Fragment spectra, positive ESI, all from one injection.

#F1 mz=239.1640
71.049:243 (C4H7O+ loss of C10H16O2)
81.070:149 (C6H9+ loss of C8H14O3)
89.060:138
93.070:103 (C7H9+ loss of C7H14O3)
95.086:165 (C7H11+ loss of C7H12O3)
99.080:129 (C6H11O+ loss of C8H12O2)
101.060:107 (C5H9O2+ loss of C9H14O)
105.070:108 (C8H9+ loss of C6H14O3)
107.086:227 (C8H11+ loss of C6H12O3)
109.065:74 (C7H9O+ loss of C7H14O2)
109.101:86 (C8H13+ loss of C6H10O3)
113.060:72 (C6H9O2+ loss of C8H14O)
119.086:114 (C9H11+ loss of C5H12O3)
121.101:99 (C9H13+ loss of C5H10O3)
123.081:131 (C8H11O+ loss of C6H12O2)
125.096:334 (C8H13O+ loss of C6H10O2)
133.086:86
133.101:288 (C10H13+ loss of C4H10O3)
135.081:198 (C9H11O+ loss of C5H12O2)
137.096:75 (C9H13O+ loss of C5H10O2)
141.091:388 (C8H13O2+ loss of C6H10O)
147.117:149 (C11H15+ loss of C3H8O3)
151.112:293 (C10H15O+ loss of C4H8O2)
153.091:170 (C9H13O2+ loss of C5H10O)
161.096:99 (C11H13O+ loss of C3H10O2)
161.133:93 (C12H17+ loss of C2H6O3)
165.127:90 (C11H17O+ loss of C3H6O2)
175.148:219 (C13H19+ loss of CH2O2 + H2O)
185.132:92 (C14H17+ loss of 3 H2O)
193.159:584 (C13H21O+ loss of CH2O2)
198.098:208
203.106:75
203.143:179 (C14H19O+ loss of 2 H2O)
221.117:122
221.153:999 (C14H21O2+ loss of H2O)
239.164:364 (precursor)
Interpretation: The ion is C14H23O3+. tR 542 s.

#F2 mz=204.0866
60.045:109 (C2H6NO+ loss of C6H8O4)
84.044:258 (C4H6NO+ loss of C4H8O4)
85.029:34
96.045:49 (C5H6NO+ loss of C3H8O4)
97.028:38 (C5H5O2+ loss of C3H9NO3)
98.060:97 (C5H8NO+ loss of C3H6O4)
114.055:33
126.055:999 (C6H8NO2+ loss of C2H6O3)
127.039:58 (C6H7O3+ loss of C2H7NO2)
138.055:835 (C7H8NO2+ loss of CH6O3)
144.066:287 (C6H10NO3+ loss of C2H4O2)
144.102:40
168.065:184 (C8H10NO3+ loss of 2 H2O)
186.077:123 (C8H12NO4+ loss of H2O)
204.087:248 (precursor)
Interpretation: [M+H-H2O]+ of N-acetylglucosamine (C8H15NO6); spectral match. CC(=O)NC1C(O)OC(CO)C(O)C1O Ambiguous: N-Acetyl-D-Mannosamine (CC(=O)NC(C=O)C(O)C(O)C(O)CO) fits too. Class: Organic oxygen compounds > Organooxygen compounds. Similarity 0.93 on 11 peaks. tR 542 s.

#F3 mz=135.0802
53.039:12 (C4H5+ loss of C5H6O)
55.018:95 (C3H3O+ loss of C6H8)
55.055:8 (C4H7+ loss of C5H4O)
67.054:35 (C5H7+ loss of C4H4O)
69.034:13 (C4H5O+ loss of C5H6)
79.054:201 (C6H7+ loss of C3H4O)
81.033:9 (C5H5O+ loss of C4H6)
81.070:12 (C6H9+ loss of C3H2O)
91.054:87 (C7H7+ loss of C2H4O)
92.081:11
93.070:141 (C7H9+ loss of C2H2O)
95.049:20 (C6H7O+ loss of C3H4)
105.070:67 (C8H9+ loss of CH2O)
107.049:96 (C7H7O+ loss of C2H4)
107.085:205 (C8H11+ loss of CO)
109.065:14 (C7H9O+ loss of C2H2)
115.054:11
117.070:100 (C9H9+ loss of H2O)
119.086:10
135.080:999 (precursor)
Interpretation: The ion is C9H11O+. tR 545 s.

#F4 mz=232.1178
57.070:170 (C4H9+ loss of C6H9NO5)
84.044:159 (C4H6NO+ loss of C6H12O4)
85.065:210 (C5H9O+ loss of C5H9NO4)
102.055:174 (C4H8NO2+ loss of C6H10O3)
130.050:698 (C5H8NO3+ loss of C5H10O2)
148.060:999 (C5H10NO4+ loss of C5H8O)
232.120:42 (precursor)
Interpretation: Ion C10H18NO5+, likely [M+H]+ of C10H17NO5; structure open. Class: Carboxylic acids and derivatives. tR 548 s.
Ranked candidates for C10H17NO5 [M+H]+: CC(C)CC(=O)NC(CCC(=O)O)C(=O)O (0.32) | Glu-C5:0, CCCCC(=O)NC(CCC(=O)O)C(=O)O (in silico) (0.03) | other (0.65)

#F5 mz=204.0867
60.045:87 (C2H6NO+ loss of C6H8O4)
84.044:193 (C4H6NO+ loss of C4H8O4)
96.044:36 (C5H6NO+ loss of C3H8O4)
98.060:53 (C5H8NO+ loss of C3H6O4)
109.029:30 (C6H5O2+ loss of C2H9NO3)
126.055:707 (C6H8NO2+ loss of C2H6O3)
127.039:40 (C6H7O3+ loss of C2H7NO2)
138.055:999 (C7H8NO2+ loss of CH6O3)
144.066:299 (C6H10NO3+ loss of C2H4O2)
144.138:46
168.066:219 (C8H10NO3+ loss of 2 H2O)
186.076:133 (C8H12NO4+ loss of H2O)
204.087:224 (precursor)
Interpretation: C8H15NO6, seen as [M+H-H2O]+. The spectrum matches N-acetylglucosamine, CC(=O)NC1C(O)OC(CO)C(O)C1O (MSI level 2). tR 549 s.

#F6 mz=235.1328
71.049:132 (C4H7O+ loss of C10H12O2)
81.070:146 (C6H9+ loss of C8H10O3)
93.070:83 (C7H9+ loss of C7H10O3)
95.049:82 (C6H7O+ loss of C8H12O2)
95.086:92 (C7H11+ loss of C7H8O3)
103.039:206 (C4H7O3+ loss of C10H12)
105.070:92 (C8H9+ loss of C6H10O3)
107.086:85 (C8H11+ loss of C6H8O3)
109.101:121 (C8H13+ loss of C6H6O3)
119.086:216 (C9H11+ loss of C5H8O3)
121.065:172 (C8H9O+ loss of C6H10O2)
121.101:90 (C9H13+ loss of C5H6O3)
125.060:85 (C7H9O2+ loss of C7H10O)
133.064:129 (C9H9O+ loss of C5H10O2)
133.101:132 (C10H13+ loss of C4H6O3)
135.080:171 (C9H11O+ loss of C5H8O2)
137.096:135 (C9H13O+ loss of C5H6O2)
145.101:92 (C11H13+ loss of C3H6O3)
147.117:188 (C11H15+ loss of C3H4O3)
149.096:117 (C10H13O+ loss of C4H6O2)
157.101:188 (C12H13+ loss of C2H6O3)
161.096:123 (C11H13O+ loss of C3H6O2)
163.075:76 (C10H11O2+ loss of C4H8O)
171.117:213 (C13H15+ loss of CH2O2 + H2O)
175.075:135 (C11H11O2+ loss of C3H8O)
175.112:284 (C12H15O+ loss of C2H4O2)
179.106:128 (C11H15O2+ loss of C3H4O)
189.092:144 (C12H13O2+ loss of C2H6O)
189.128:196 (C13H17O+ loss of CH2O2)
189.163:87
199.112:202 (C14H15O+ loss of 2 H2O)
199.148:74
217.086:81
217.122:563 (C14H17O2+ loss of H2O)
217.158:178
235.132:999 (precursor)
Interpretation: The ion is C14H19O3+. tR 550 s.

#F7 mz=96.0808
52.917:137
53.039:189 (C4H5+ loss of C2H5N)
55.055:999 (C4H7+ loss of C2H3N)
67.054:178 (C5H7+ loss of CH3N)
68.050:392 (C4H6N+ loss of C2H4)
68.058:434
69.034:252
85.007:147
92.077:157
92.082:136
96.081:340 (precursor)
Interpretation: The ion is C6H10N+. tR 551 s.

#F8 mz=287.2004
81.070:142 (C6H9+)
85.029:52 (C4H5O2+)
93.070:69 (C7H9+ loss of C12H18O2)
95.086:46 (C7H11+ loss of C12H16O2)
105.070:65 (C8H9+ loss of C11H18O2)
107.086:65 (C8H11+ loss of C11H16O2)
119.085:50 (C9H11+ loss of C10H16O2)
121.101:60 (C9H13+ loss of C10H14O2)
123.053:120
131.086:64 (C10H11+ loss of C9H16O2)
133.101:73 (C10H13+ loss of C9H14O2)
137.060:70 (C8H9O2+ loss of C11H18)
145.101:120 (C11H13+ loss of C8H14O2)
147.117:55 (C11H15+ loss of C8H12O2)
151.048:39
152.032:63
155.086:44 (C12H11+ loss of C7H16O2)
157.101:75 (C12H13+ loss of C7H14O2)
159.117:73 (C12H15+ loss of C7H12O2)
169.058:62
169.101:45 (C13H13+ loss of C6H14O2)
171.117:48 (C13H15+ loss of C6H12O2)
185.133:51 (C14H17+ loss of C5H10O2)
195.117:71
209.133:48 (C16H17+ loss of C3H10O2)
211.148:51 (C16H19+ loss of C3H8O2)
213.164:40 (C16H21+ loss of C3H6O2)
223.149:40 (C17H19+ loss of C2H8O2)
227.142:39 (C16H19O+ loss of C3H8O)
241.195:44 (C18H25+ loss of CH2O2)
242.080:44
251.179:289 (C19H23+ loss of 2 H2O)
269.155:73
269.190:698 (C19H25O+ loss of H2O)
270.074:211
287.201:999 (precursor)
Interpretation: The ion is C19H27O2+. tR 552 s.
Ranked candidates: CC12CCC3C(=CC=C4CC(O)CCC43C)C1CCC2=O as [M+H]+ (0.06) | CC12CCC(O)CC1=CCC1C2CCC2(C)C(=O)CCC12O as [M+H-H2O]+ (0.03) | 7a hydroxy dhea, CC12CCC3C(C(O)C=C4CC(O)CCC43C)C1CCC2=O as [M+H-H2O]+ (0.03) | other (0.88)

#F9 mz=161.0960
55.018:22 (C3H3O+ loss of C8H10)
74.991:13
79.054:27 (C6H7+ loss of C5H6O)
91.054:152 (C7H7+ loss of C4H6O)
92.080:25
93.070:22 (C7H9+ loss of C4H4O)
105.070:198 (C8H9+ loss of C3H4O)
117.070:43 (C9H9+ loss of C2H4O)
119.086:110 (C9H11+ loss of C2H2O)
133.065:74 (C9H9O+ loss of C2H4)
133.101:149 (C10H13+ loss of CO)
137.987:17
143.086:66 (C11H11+ loss of H2O)
146.073:34 (C10H10O+•)
161.096:999 (precursor)
Interpretation: The ion is C11H13O+. tR 554 s.

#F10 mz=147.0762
84.044:932 (C4H6NO+ loss of CH5NO2)
91.054:33
101.071:81 (C4H9N2O+ loss of CH2O2)
102.055:35 (C4H8NO2+ loss of CH3NO)
105.070:36
119.086:44
124.015:47
130.050:999 (C5H8NO3+ loss of NH3)
147.079:125
Interpretation: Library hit: Glutamine; C5H10N2O3; [M+H]+; NC(=O)CCC(N)C(=O)O. (Carboxylic acids and derivatives). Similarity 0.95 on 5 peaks. tR 555 s.

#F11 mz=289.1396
70.029:125 (C3H4NO+)
86.096:999 (C5H12N+)
88.039:136 (C3H6NO2+)
130.050:112 (C5H8NO3+ loss of C7H13NO3)
132.102:425 (C6H14NO2+ loss of C6H7NO4)
155.118:52 (C8H15N2O+ loss of C4H6O5)
158.045:263 (C6H8NO4+ loss of C6H13NO2)
183.113:53 (C9H15N2O2+ loss of C3H6O4)
201.123:252 (C9H17N2O3+ loss of C3H4O3)
225.124:71 (C11H17N2O3+ loss of CH2O2 + H2O)
243.134:62 (C11H19N2O4+ loss of CH2O2)
247.129:154 (C10H19N2O5+ loss of C2H2O)
271.169:37
Interpretation: Ion C12H21N2O6+, likely [M+H]+ of C12H20N2O6; structure open. Class: Carboxylic acids and derivatives. tR 556 s.

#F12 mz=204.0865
60.045:143 (C2H6NO+ loss of C6H8O4)
84.044:252 (C4H6NO+ loss of C4H8O4)
85.028:48
90.101:33
96.044:50 (C5H6NO+ loss of C3H8O4)
97.028:45 (C5H5O2+ loss of C3H9NO3)
98.060:55 (C5H8NO+ loss of C3H6O4)
105.936:34
109.029:42 (C6H5O2+ loss of C2H9NO3)
126.055:856 (C6H8NO2+ loss of C2H6O3)
127.039:46 (C6H7O3+ loss of C2H7NO2)
138.055:999 (C7H8NO2+ loss of CH6O3)
139.982:35
144.065:382 (C6H10NO3+ loss of C2H4O2)
144.089:57
144.101:41
144.138:208
168.066:207 (C8H10NO3+ loss of 2 H2O)
176.116:40
186.076:131 (C8H12NO4+ loss of H2O)
204.087:235 (precursor)
Interpretation: C8H15NO6, seen as [M+H-H2O]+. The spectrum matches N-acetylglucosamine, CC(=O)NC1C(O)OC(CO)C(O)C1O (MSI level 2). Alternative with the same formula: N-Acetyl-D-Mannosamine (CC(=O)NC(C=O)C(O)C(O)C(O)CO). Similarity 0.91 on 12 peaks. tR 557 s.

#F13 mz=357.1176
79.054:68 (C6H7+)
81.070:51 (C6H9+)
84.081:34
85.028:55 (C4H5O2+)
107.085:195 (C8H11+)
109.065:35
111.044:169 (C6H7O2+)
125.024:36
133.101:34
135.080:367 (C9H11O+)
141.018:217 (C6H5O4+)
149.096:32
151.075:70 (C9H11O2+)
153.091:999 (C9H13O2+)
157.101:33
163.075:38
181.086:184 (C10H13O3+ loss of C6H8O6)
181.100:35
199.096:227 (C10H15O4+ loss of C6H6O5)
265.105:32
339.193:72
339.229:40
Interpretation: Ion formula probably C16H21O9+. tR 558 s.

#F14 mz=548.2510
81.033:112 (C5H5O+)
81.070:76 (C6H9+)
88.039:351 (C3H6NO2+)
93.070:91 (C7H9+)
95.049:92 (C6H7O+)
105.070:90 (C8H9+)
107.049:69 (C7H7O+)
107.086:67 (C8H11+)
109.065:105 (C7H9O+)
117.069:68 (C9H9+)
120.995:148
121.065:71 (C8H9O+)
122.027:240 (C6H3FN2+•)
123.080:67 (C8H11O+)
131.085:70 (C10H11+)
132.012:83
135.080:84 (C9H11O+)
138.022:999
145.101:77 (C11H13+)
147.080:70 (C10H11O+)
151.075:69 (C9H11O2+)
159.117:63 (C12H15+)
161.096:70 (C11H13O+)
277.194:74
293.190:81
295.205:120
327.177:70
345.188:68
355.189:79 (C15H24FN6O3+ loss of C12H7N3)
373.200:78
411.183:97
476.205:73
494.219:150
512.229:220 (C27H28N8O3+•)
530.244:192 (C27H29FN9O2+ loss of H2O)
548.257:122 (precursor)
Interpretation: Formula only (level 4): C27H30FN9O3, [M+H]+. tR 559 s.

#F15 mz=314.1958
60.081:114 (C3H10N+)
76.039:13
79.054:14 (C6H7+)
81.070:20 (C6H9+)
85.028:222 (C4H5O2+)
92.081:15
93.070:39 (C7H9+)
95.049:11
107.086:101 (C8H11+)
109.101:60 (C8H13+)
111.080:342 (C7H11O+)
125.096:65 (C8H13O+ loss of C8H15NO4)
126.022:52
133.101:16 (C10H13+ loss of C6H15NO5)
135.080:66 (C9H11O+ loss of C7H17NO4)
144.101:21 (C7H14NO2+ loss of C9H14O3)
145.100:10
147.117:15 (C11H15+ loss of C5H13NO5)
149.096:17 (C10H13O+ loss of C6H15NO4)
153.091:227 (C9H13O2+ loss of C7H15NO3)
161.096:11
171.102:66 (C9H15O3+ loss of C7H13NO2)
184.133:21 (C10H18NO2+ loss of C6H10O3)
185.132:15 (C14H17+ loss of C2H11NO5)
189.127:20 (C13H17O+ loss of C3H11NO4)
196.133:70 (C11H18NO2+ loss of C5H10O3)
203.143:20 (C14H19O+ loss of C2H9NO4)
221.155:13
237.112:13
255.123:106 (C13H19O5+ loss of C3H9N)
256.968:13
268.212:15
296.148:17
296.180:13
296.208:26
314.195:999 (precursor)
Interpretation: Fragments are those of a acylcarnitine. Mass fits CAR 9:2;O, C16H27NO5, as [M+H]+. tR 559 s.

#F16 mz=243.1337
69.069:36
84.044:357 (C4H6NO+ loss of C7H13NO3)
86.096:531 (C5H12N+ loss of C6H7NO4)
129.066:251 (C5H9N2O2+ loss of C6H10O2)
130.086:152 (C6H12NO2+ loss of C5H7NO2)
132.102:472 (C6H14NO2+ loss of C5H5NO2)
169.134:38
197.128:999 (C10H17N2O2+ loss of CH2O2)
243.136:206 (precursor)
Interpretation: Ion C11H19N2O4+, likely [M+H]+ of C11H18N2O4; structure open. Class: Carboxylic acids and derivatives. tR 561 s.
Ranked candidates for C11H18N2O4 [M+H]+: 3-(5-butan-2-yl-3,6-dioxopiperazin-2-yl)propanoic acid, CCC(C)C1NC(=O)C(CCC(=O)O)NC1=O (0.06) | PyroglutamylIsoleucine, CCC(C)C(NC(=O)C1CCC(=O)N1)C(=O)O (0.06) | Pyroglutamylleucine, CC(C)CC(NC(=O)C1CCC(=O)N1)C(=O)O (0.05) | other (0.83)

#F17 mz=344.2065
60.081:64 (C3H10N+)
85.028:137 (C4H5O2+)
109.101:69 (C8H13+)
137.096:29 (C9H13O+)
144.102:14
155.107:33 (C9H15O2+ loss of C8H15NO4)
239.128:417 (C13H19O4+ loss of C4H11NO2)
285.133:65 (C14H21O6+ loss of C3H9N)
344.206:999 (precursor)
Interpretation: The ion is C17H30NO6+. Class: Fatty Acyls. tR 563 s.

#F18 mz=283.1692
81.070:58 (C6H9+)
85.028:34 (C4H5O2+ loss of C15H18)
89.060:42
93.070:47 (C7H9+ loss of C12H14O2)
95.085:39 (C7H11+ loss of C12H12O2)
105.070:50 (C8H9+ loss of C11H14O2)
107.085:47 (C8H11+ loss of C11H12O2)
121.065:63 (C8H9O+ loss of C11H14O)
121.101:30 (C9H13+ loss of C10H10O2)
131.086:52 (C10H11+ loss of C9H12O2)
133.101:34 (C10H13+ loss of C9H10O2)
143.086:30 (C11H11+ loss of C8H12O2)
145.101:38 (C11H13+ loss of C8H10O2)
147.080:36 (C10H11O+ loss of C9H12O)
147.117:40 (C11H15+ loss of C8H8O2)
149.096:31 (C10H13O+ loss of C9H10O)
157.101:47 (C12H13+ loss of C7H10O2)
159.080:35 (C11H11O+ loss of C8H12O)
161.096:31 (C11H13O+ loss of C8H10O)
169.101:31 (C13H13+ loss of C6H10O2)
171.081:66 (C12H11O+ loss of C7H12O)
171.116:31 (C13H15+ loss of C6H8O2)
173.096:54 (C12H13O+ loss of C7H10O)
183.117:34 (C14H15+ loss of C5H8O2)
195.117:38 (C15H15+ loss of C4H8O2)
197.096:30 (C14H13O+ loss of C5H10O)
197.132:34 (C15H17+ loss of C4H6O2)
199.148:68 (C15H19+ loss of C4H4O2)
209.096:39 (C15H13O+ loss of C4H10O)
223.148:31 (C17H19+ loss of C2H4O2)
237.127:31 (C17H17O+ loss of C2H6O)
237.163:50 (C18H21+ loss of CH2O2)
239.143:72 (C17H19O+ loss of C2H4O)
265.159:292 (C19H21O+ loss of H2O)
265.194:40
283.168:999 (precursor)
Interpretation: The ion is C19H23O2+. tR 563 s.
Ranked candidates: CC12CC(=O)C3C(CCC4CC(=O)C=CC43C)C1CCC2=O as [M+H-H2O]+ (0.15) | Androsta-1, 4, 6-triene-3, 17-dione, CC12C=CC(=O)C=C1C=CC1C2CCC2(C)C(=O)CCC12 as [M+H]+ (0.05) | CC1=C2C=CC3(C)C(=O)CCC3C2CC2CCC(=O)C=C12 as [M+H]+ (0.03) | other (0.77)

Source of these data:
Source: Homo sapiens
Method: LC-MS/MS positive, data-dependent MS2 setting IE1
Material: meconium
Project: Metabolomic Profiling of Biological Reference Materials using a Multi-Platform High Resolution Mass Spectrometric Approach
Keywords: Metabolomics, Biofluid
